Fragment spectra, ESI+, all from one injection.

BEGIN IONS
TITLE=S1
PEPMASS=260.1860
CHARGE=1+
81.0701 73 C6H9+
90.9769 72
91.0544 37
105.0700 40 C8H9+
119.0858 49 C9H11+
121.1013 35
123.1169 58 C9H15+
147.1171 403 C11H15+
148.1206 41
157.1014 54 C12H13+
165.1277 163 C11H17O+ (C2H9NO3 lost)
175.1121 108 C12H15O+ (CH11NO3 lost)
193.1227 81 C12H17O2+ (CH9NO2 lost)
211.1332 183 C12H19O3+ (CH7NO lost)
228.0475 47
229.1437 999 C12H21O4+ (CH5N lost)
230.1471 137
243.1597 125 C13H23O4+ (NH3 lost)
END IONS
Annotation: Likely formula C13H22O4 ([M+NH4]+, ion C13H26NO4+). (p = 0.97). It comes off at 254 s.

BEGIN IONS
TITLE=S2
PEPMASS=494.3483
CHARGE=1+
60.0813 162 C3H10N+
85.0286 999 C4H5O2+
86.0320 34
95.0858 33
123.0442 467 C7H7O2+
124.0477 36
144.1020 47 C7H14NO2+
333.2428 226 C21H33O3+
334.2455 42
494.3481 194 precursor
END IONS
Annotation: Lipid: CAR 21:4;O2 (C28H47NO6, [M+H]+). The places of the oxygens and of any double bond are not determined. It comes off at 257 s.

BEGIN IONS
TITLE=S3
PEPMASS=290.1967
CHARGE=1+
79.0545 180 C6H7+
81.0701 185 C6H9+
90.9768 147
93.0700 356 C7H9+
107.0855 355 C8H11+
109.1013 193 C8H13+
111.0441 333 C6H7O2+
113.0599 140 C6H9O2+
119.0856 140 C9H11+
121.1014 293 C9H13+
135.1171 385 C10H15+
153.1276 231 C10H17O+
163.1118 441 C11H15O+
181.1225 451 C11H17O2+
191.1069 598 C12H15O2+ (C2H13NO3 lost)
209.1174 635 C12H17O3+ (C2H11NO2 lost)
227.1281 999 C12H19O4+ (C2H9NO lost)
241.1437 581 C13H21O4+ (CH7NO lost)
END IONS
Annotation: Likely formula C14H24O5 ([M+NH4]+, ion C14H28NO5+). (p = 0.99). It comes off at 262 s.
Structure candidates for C14H24O5 [M+NH4]+, most likely first: dimethyl 4-oxododecanedioate, COC(=O)CCCCCCCC(=O)CCC(=O)OC 34%; dimethyl 2-acetyldecanedioate, COC(=O)CCCCCCCC(C(C)=O)C(=O)OC 8%; dimethyl 6-oxododecanedioate, COC(=O)CCCCCC(=O)CCCCC(=O)OC 5%; dimethyl 2,2-dimethyl-3-oxodecanedioate, COC(=O)CCCCCCC(=O)C(C)(C)C(=O)OC 4%; none of these 49%

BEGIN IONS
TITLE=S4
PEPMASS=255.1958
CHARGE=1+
69.0702 367 C5H9+
83.0858 288 C6H11+
85.0650 189 C5H9O+
95.0856 406 C7H11+
107.0856 587 C8H11+
109.1014 764 C8H13+
113.0598 265 C6H9O2+
121.1013 592 C9H13+
135.1171 304 C10H15+
137.0964 287 C9H13O+
149.0599 246
161.1328 199 C12H17+ (C3H10O3 lost)
175.1482 205 C13H19+ (C2H8O3 lost)
177.1638 251 C13H21+ (C2H6O3 lost)
191.1795 719 C14H23+ (CH2O2 + H2O lost)
219.1746 513 C15H23O+ (2 H2O lost)
237.1852 999 C15H25O2+ (H2O lost)
238.1887 210
END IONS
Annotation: Ion formula C15H27O3+; adduct and structure open. (p = 1.00). It comes off at 264 s.

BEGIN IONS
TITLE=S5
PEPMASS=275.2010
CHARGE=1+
71.0495 259 C4H7O+
85.0649 227 C5H9O+
93.0700 234 C7H9+
95.0857 325 C7H11+
107.0856 350 C8H11+
111.0805 225 C7H11O+
119.0857 326 C9H11+
121.1014 490 C9H13+
131.0858 243 C10H11+
133.1015 382 C10H13+
135.0805 349 C9H11O+
145.1013 353 C11H13+
157.1015 539 C12H13+
159.1172 451 C12H15+
173.1327 999 C13H17+
183.1172 241
199.1482 347 C15H19+ (C3H8O2 lost)
257.1906 270 C18H25O+ (H2O lost)
END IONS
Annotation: Ion formula C18H27O2+; adduct and structure open. Likely class: Prenol lipids. (p = 1.00). It comes off at 264 s.

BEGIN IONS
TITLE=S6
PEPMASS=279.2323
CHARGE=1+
67.0546 465 C5H7+
69.0703 134 C5H9+
79.0545 114 C6H7+
81.0701 999 C6H9+
83.0857 123 C6H11+
93.0701 144 C7H9+
95.0856 748 C7H11+
97.1012 131 C7H13+
107.0857 124 C8H11+
109.1013 419 C8H13+
121.1013 204 C9H13+
123.1169 233 C9H15+
135.1169 178 C10H15+
147.1170 117 C11H15+
149.0236 116
161.1328 130 C12H17+
261.2216 195 C18H29O+ (H2O lost)
279.2322 394 precursor
END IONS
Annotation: Ion formula C18H31O2+; adduct and structure open. Likely class: Fatty Acyls. (p = 1.00). It comes off at 265 s.

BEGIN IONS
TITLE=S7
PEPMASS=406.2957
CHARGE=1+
126.0221 55
145.1013 123 C11H13+
147.1170 333 C11H15+
161.1327 44 C12H17+
165.1276 35
199.1483 44 C15H19+
211.1483 45 C16H19+
213.1638 50 C16H21+
307.2425 82 C23H31+ (CH9NO4 lost)
325.2529 653 C23H33O+ (CH7NO3 lost)
326.2563 161
335.2373 70 C24H31O+ (H9NO3 lost)
353.2480 187 C24H33O2+ (2 H2O + NH3 lost)
354.2516 48
371.2585 999 C24H35O3+ (H2O + NH3 lost)
372.2619 253
389.2690 164 C24H37O4+ (NH3 lost)
390.2713 57
END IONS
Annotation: Likely formula C24H36O4 ([M+NH4]+, ion C24H40NO4+). Likely class: Steroids and steroid derivatives. (p = 0.98). It comes off at 277 s.
Structure candidates for C24H36O4 [M+NH4]+, most likely first: 3,12-Diketocholanic acid, CC(CCC(=O)O)C1CCC2C3CCC4CC(=O)CCC4(C)C3CC(=O)C12C 45%; 3,7-Diketocholanic acid, CC(CCC(=O)O)C1CCC2C3C(=O)CC4CC(=O)CCC4(C)C3CCC12C 7%; none of these 48%

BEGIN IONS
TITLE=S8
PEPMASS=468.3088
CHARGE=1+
60.0813 52 C3H10N+
86.0965 166 C5H12N+
89.0598 39
104.1071 955 C5H14NO+
105.0697 37
105.1104 61
125.0000 60 C2H6O4P+
128.9536 46
184.0735 999 C5H15NO4P+
185.0769 63
468.3089 59 precursor
END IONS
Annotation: [M+H]+ of LPC 14:0, C22H46NO7P (rule-based lipid annotation). Branching and the place of the chain on the backbone are not determined. It comes off at 278 s.

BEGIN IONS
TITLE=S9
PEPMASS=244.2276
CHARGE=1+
62.0605 678 C2H8NO+
69.0703 231 C5H9+
81.0701 140 C6H9+
83.0857 151 C6H11+
85.0650 147 C5H9O+
95.0857 586 C7H11+
107.0857 155 C8H11+
109.1014 400 C8H13+
121.1013 340 C9H13+
123.1171 252 C9H15+
127.1120 151 C8H15O+
135.1171 371
149.1327 369 C11H17+ (C3H13NO2 lost)
151.1483 568 C11H19+ (C3H11NO2 lost)
191.1797 999 C14H23+ (2 H2O + NH3 lost)
192.1832 158
226.1804 235
227.2009 751 C14H27O2+ (NH3 lost)
END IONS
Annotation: [M+H]+ of NAE 12:0, C14H29NO2 (rule-based lipid annotation). The spectrum gives chain length, not branching or attachment site. It comes off at 283 s.

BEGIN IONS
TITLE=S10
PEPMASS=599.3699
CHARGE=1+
89.0599 41
104.1071 106 C5H14NO+
146.0602 805 C9H8NO+
147.0637 52
174.0552 419 C10H8NO2+
175.0586 46
192.0657 999 C10H10NO3+
193.0691 88
355.2634 205 C24H35O2+
356.2670 71
END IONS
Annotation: Likely formula C34H47NO7 ([M+NH4]+, ion C34H51N2O7+). Likely class: Steroids and steroid derivatives. (p = 0.96). It comes off at 294 s.
Structure candidates for C34H47NO7 [M+NH4]+, most likely first: CC(CCC(=O)O)C1CCC2C3C(O)CC4CC(OC(=O)CC5C(=O)Nc6ccccc65)CCC4(C)C3CC(O)C12C (in silico) 15%; none of these 85%

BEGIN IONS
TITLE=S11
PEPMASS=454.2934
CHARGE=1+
57.0340 62 C3H5O+
57.0704 140 C4H9+
62.0605 42 C2H8NO+
69.0702 37
71.0859 109 C5H11+
81.0701 58 C6H9+
83.0857 74 C6H11+
85.1015 67 C6H13+
89.0600 31
95.0856 97 C7H11+
97.1013 39
109.1014 65 C8H13+
123.1168 33
155.0104 64 C3H8O5P+
282.2799 125 C18H36NO+
299.2597 31
313.2741 999 C19H37O3+
314.2772 211
END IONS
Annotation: Level 3: LPE 16:0 | C21H44NO7P | [M+H]+. It comes off at 298 s.

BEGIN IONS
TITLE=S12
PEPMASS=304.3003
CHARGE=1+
58.0657 163 C3H8N+
90.9768 84
91.0543 455 C7H7+
92.0577 37
212.2375 242 C14H30N+ (C7H8 lost)
213.2409 38
304.3003 999 precursor
END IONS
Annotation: Benzododecinium, CCCCCCCCCCCC[N+](C)(C)Cc1ccccc1 or a close isomer (C21H38N, [M]+). Likely class: Benzene and substituted derivatives. (p = 0.95). It comes off at 299 s.
Structure candidates for C21H38N [M]+, most likely first: Benzododecinium, CCCCCCCCCCCC[N+](C)(C)Cc1ccccc1 95%; none of these 5%

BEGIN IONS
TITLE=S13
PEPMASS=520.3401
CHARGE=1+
60.0813 76 C3H10N+
86.0966 201 C5H12N+
104.1071 943 C5H14NO+
105.1105 52
125.0001 79 C2H6O4P+
184.0736 999 C5H15NO4P+
185.0771 44
END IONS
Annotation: Level 3: LPC 18:2 | C26H50NO7P | [M+H]+. It comes off at 300 s.

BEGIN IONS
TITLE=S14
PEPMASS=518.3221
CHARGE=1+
86.0966 157 C5H12N+
104.1071 999 C5H14NO+
105.1105 48
146.9820 118 C2H5NaO4P+
184.0736 36
313.2740 51 C19H37O3+
459.2487 125 C21H41NaO7P+ (C3H9N lost)
460.2523 31
END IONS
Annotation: Lipid LPC 16:0 (C24H50NO7P, [M+Na]+), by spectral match. It comes off at 304 s.

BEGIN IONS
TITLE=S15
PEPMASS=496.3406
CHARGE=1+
60.0813 62 C3H10N+
86.0966 209 C5H12N+
104.1071 999 C5H14NO+
105.1105 50
125.0000 75 C2H6O4P+
184.0736 978 C5H15NO4P+
185.0768 56
496.3405 52 precursor
END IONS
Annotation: Fragments are those of a lysophosphatidylcholine. Mass fits LPC 16:0, C24H50NO7P, as [M+H]+. It comes off at 307 s.

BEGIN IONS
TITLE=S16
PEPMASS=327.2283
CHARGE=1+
67.0547 67 C5H7+
81.0701 116 C6H9+
93.0701 45 C7H9+
95.0857 105 C7H11+
109.1014 73 C8H13+
121.1014 171 C9H13+
123.1170 51 C9H15+
134.0966 91 C9H12N+
148.1122 61 C10H14N+
149.0963 98 C10H13O+
166.1229 87 C10H16NO+
167.1069 104 C10H15O2+
176.1073 178 C11H14NO+
194.1177 999 C11H16NO2+
195.1213 110
212.1283 175 C11H18NO3+
268.1911 268 C15H26NO3+ (C2H5NO lost)
279.2321 60
END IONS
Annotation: Likely formula C17H27NO4 ([M+NH4]+, ion C17H31N2O4+). (p = 0.95). It comes off at 308 s.

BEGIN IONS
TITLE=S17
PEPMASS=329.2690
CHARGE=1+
67.0547 520 C5H7+
69.0703 187 C5H9+
81.0701 999 C6H9+
83.0857 149 C6H11+
93.0700 178 C7H9+
95.0856 885 C7H11+
97.1013 138 C7H13+
107.0856 174 C8H11+
109.1013 579 C8H13+
119.0857 137 C9H11+
121.1013 279 C9H13+
123.1169 319 C9H15+
133.1013 146 C10H13+
135.1170 223 C10H15+
147.1170 177 C11H15+
161.1327 180 C12H17+
261.2216 260 C18H29O+ (CH8O3 lost)
279.2322 444 C18H31O2+ (CH6O2 lost)
END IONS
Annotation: Likely formula C19H36O4 ([M+H]+, ion C19H37O4+). (p = 0.86). It comes off at 310 s.

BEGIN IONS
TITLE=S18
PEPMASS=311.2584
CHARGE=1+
67.0546 489 C5H7+
69.0703 187 C5H9+
71.0495 145 C4H7O+
81.0701 999 C6H9+
83.0857 180 C6H11+
85.0650 143 C5H9O+
93.0700 150 C7H9+
95.0857 989 C7H11+
97.1013 129 C7H13+
107.0857 156 C8H11+
109.1014 531 C8H13+
121.1013 284 C9H13+
123.1170 239 C9H15+
135.1170 203 C10H15+
147.1170 186 C11H15+
161.1327 202 C12H17+
261.2216 164 C18H29O+ (CH6O2 lost)
279.2322 201 C18H31O2+ (CH4O lost)
END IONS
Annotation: Ion formula C19H35O3+; adduct and structure open. (p = 1.00). It comes off at 310 s.

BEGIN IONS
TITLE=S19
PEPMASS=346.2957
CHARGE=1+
67.0546 456 C5H7+
69.0702 168 C5H9+
81.0701 999 C6H9+
83.0857 146 C6H11+
95.0856 891 C7H11+
109.1013 649 C8H13+
121.1013 287 C9H13+
123.1169 397 C9H15+
133.1013 151 C10H13+
135.1170 220 C10H15+
137.1327 143 C10H17+
147.1170 191 C11H15+
155.1068 177 C9H15O2+
161.1326 205 C12H17+
173.1174 156 C9H17O3+
243.2110 164 C18H27+
261.2216 297 C18H29O+ (CH11NO3 lost)
279.2321 536 C18H31O2+ (CH9NO2 lost)
END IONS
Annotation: Likely formula C19H36O4 ([M+NH4]+, ion C19H40NO4+). (p = 0.94). It comes off at 310 s.

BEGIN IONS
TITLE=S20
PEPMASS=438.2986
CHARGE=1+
57.0704 81
58.0657 60
69.0704 60
71.0860 68
84.0810 186 C5H10N+
85.1015 85 C6H13+
89.0599 304
90.9767 94
133.0861 145
155.0104 131 C3H8O5P+
266.2846 999 C18H36N+
267.2881 143
284.2952 433 C18H38NO+
285.2981 93
364.2619 49 C18H39NO4P+ (C3H6O2 lost)
420.2881 158
423.3323 46
438.2990 122 precursor
END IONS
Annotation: [M+H]+ of C21H44NO6P. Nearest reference: LPE O-16:1; the fit is partial. Compound class: ether lysophosphatidylethanolamine. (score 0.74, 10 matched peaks). It comes off at 312 s.

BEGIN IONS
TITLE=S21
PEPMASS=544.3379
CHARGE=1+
86.0966 162 C5H12N+
104.1071 999 C5H14NO+
105.1104 44
146.9820 121 C2H5NaO4P+
485.2643 107 C23H43NaO7P+ (C3H9N lost)
486.2685 35
END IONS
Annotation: LPC 18:1, C26H52NO7P, [M+Na]+ (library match). Compound class: lysophosphatidylcholine. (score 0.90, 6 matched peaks). It comes off at 312 s.

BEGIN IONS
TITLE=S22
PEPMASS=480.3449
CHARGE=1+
60.0812 59 C3H10N+
86.0966 375 C5H12N+
104.1071 999 C5H14NO+
105.1105 47
125.0000 273 C2H6O4P+
181.0262 178 C5H10O5P+
184.0735 265 C5H15NO4P+
240.0995 97 C8H19NO5P+
308.2949 51 C20H38NO+
339.2892 54 C21H39O3+
480.3451 226 precursor
END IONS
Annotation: Likely formula C24H50NO6P ([M+H]+, ion C24H51NO6P+). (p = 0.95). It comes off at 313 s.

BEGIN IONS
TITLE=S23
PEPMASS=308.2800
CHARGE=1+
57.0704 240 C4H9+
69.0703 37
71.0859 311 C5H11+
81.0701 37
83.0857 60 C6H11+
85.1014 265 C6H13+
89.0599 999
90.0633 72
90.9767 107
93.0700 46 C7H9+
95.0857 43 C7H11+
109.1013 32
119.0857 43 C9H11+
121.1014 42 C9H13+
133.0861 273
151.0967 678 C6H15O4+
152.1002 58
291.2530 153 C16H35O4+ (NH3 lost)
END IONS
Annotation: Likely formula C16H34O4 ([M+NH4]+, ion C16H38NO4+). (p = 0.97). It comes off at 314 s.
Structure candidates for C16H34O4 [M+NH4]+, most likely first: 2-[2-(2-decoxyethoxy)ethoxy]ethanol, CCCCCCCCCCOCCOCCOCCO 49%; 2-[2-[2-(8-methylnonoxy)ethoxy]ethoxy]ethanol, CC(C)CCCCCCCOCCOCCOCCO 14%; 2-[2-[2-(3-methylnonoxy)ethoxy]ethoxy]ethanol, CCCCCCC(C)CCOCCOCCOCCO 6%; 2-[2-[2-(7-methylnonoxy)ethoxy]ethoxy]ethanol, CCC(C)CCCCCCOCCOCCOCCO 4%; none of these 27%

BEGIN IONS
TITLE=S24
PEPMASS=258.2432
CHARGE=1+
57.0704 164 C4H9+
62.0605 130 C2H8NO+
71.0859 91 C5H11+
72.0447 139 C3H6NO+
81.0701 31
135.1168 41 C10H15+
212.2375 54 C14H30N+ (CH2O2 lost)
225.7684 31
230.2482 999 C14H32NO+ (CO lost)
231.2518 104
240.2325 389 C15H30NO+ (H2O lost)
241.2356 74
258.2431 977 precursor
END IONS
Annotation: Likely formula C15H31NO2 ([M+H]+, ion C15H32NO2+). (p = 0.93). It comes off at 314 s.
Structure candidates for C15H31NO2 [M+H]+, most likely first: CCCCCCCCCCCCN(C=O)CCO (in silico) 20%; none of these 80%

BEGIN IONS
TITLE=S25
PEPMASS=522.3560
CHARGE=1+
60.0813 63 C3H10N+
86.0966 234 C5H12N+
104.1071 960 C5H14NO+
105.1105 40
125.0000 72 C2H6O4P+
184.0735 999 C5H15NO4P+
185.0770 56
END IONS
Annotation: LPC 18:1, C26H52NO7P, [M+H]+; lysophosphatidylcholine by its class-specific fragments. It comes off at 316 s.

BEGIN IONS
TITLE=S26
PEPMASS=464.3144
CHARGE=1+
56.0501 70
67.0546 84
69.0703 111
70.0655 101
81.0701 158
84.0810 153
95.0856 150
97.8785 72
98.9842 131
292.3004 999 C20H38N+
293.3034 280
296.3594 78
310.3107 543 C20H40NO+
311.3140 198
390.2744 82
409.1583 74
446.3035 194 C23H45NO5P+ (H2O lost)
464.3148 302 precursor
END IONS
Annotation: C23H46NO6P, [M+H]+: LPE O-18:2 or an isomer (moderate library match). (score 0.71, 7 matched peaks). It comes off at 318 s.

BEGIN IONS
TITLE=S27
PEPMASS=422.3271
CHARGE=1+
90.9767 116
95.0857 141 C7H11+
145.1013 490 C11H13+
149.1327 169 C11H17+
199.1483 106 C15H19+
213.1641 171 C16H21+
215.1797 187 C16H23+
309.2578 999 C23H33+
310.2621 250
337.2522 264 C24H33O+ (CH11NO3 lost)
355.2636 519 C24H35O2+ (CH9NO2 lost)
356.2670 132
369.2799 139 C25H37O2+ (2 H2O + NH3 lost)
373.2740 505 C24H37O3+ (CH7NO lost)
374.2773 167
387.2902 109 C25H39O3+ (H2O + NH3 lost)
405.3005 358 C25H41O4+ (NH3 lost)
406.3040 123
END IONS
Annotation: Ion formula C25H44NO4+; adduct and structure open. Likely class: Steroids and steroid derivatives. (p = 1.00). It comes off at 319 s.

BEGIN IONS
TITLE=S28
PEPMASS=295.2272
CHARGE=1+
67.0546 154 C5H7+
71.0859 457 C5H11+
79.0545 186 C6H7+
81.0701 274 C6H9+
90.9767 225
93.0700 340 C7H9+
95.0856 238 C7H11+
99.0805 238 C6H11O+
107.0856 259 C8H11+
119.0857 107 C9H11+
121.1013 291 C9H13+
133.1014 110 C10H13+
135.1170 385 C10H15+
151.1119 107 C10H15O+
161.1327 105 C12H17+
179.1432 999 C12H19O+
180.1465 134
277.2165 317 C18H29O2+ (H2O lost)
END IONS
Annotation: [M+H]+ of FA 18:3;O, C18H30O3; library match, given at the level the spectrum supports. (fatty acid). It comes off at 324 s.

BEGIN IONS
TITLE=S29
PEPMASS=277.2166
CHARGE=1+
67.0547 421 C5H7+
69.0703 208 C5H9+
71.0859 611 C5H11+
79.0545 492 C6H7+
80.9481 315
81.0702 496 C6H9+
83.0857 209 C6H11+
90.9767 202
93.0701 881 C7H9+
95.0857 440 C7H11+
99.0805 270 C6H11O+
107.0857 567 C8H11+
109.1014 311 C8H13+
121.1014 547 C9H13+
135.1170 999 C10H15+
149.1326 286 C11H17+
179.1433 719 C12H19O+ (C6H10O lost)
277.2163 869 precursor
END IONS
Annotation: Ion formula C18H29O2+; adduct and structure open. (p = 1.00) Possibly an in-source product of S28. It comes off at 324 s.

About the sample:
Sample origin: Mus musculus
Instrument: Q Exactive
This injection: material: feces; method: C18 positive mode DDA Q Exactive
Data set: Maternal Infant Mouse Antibiotics
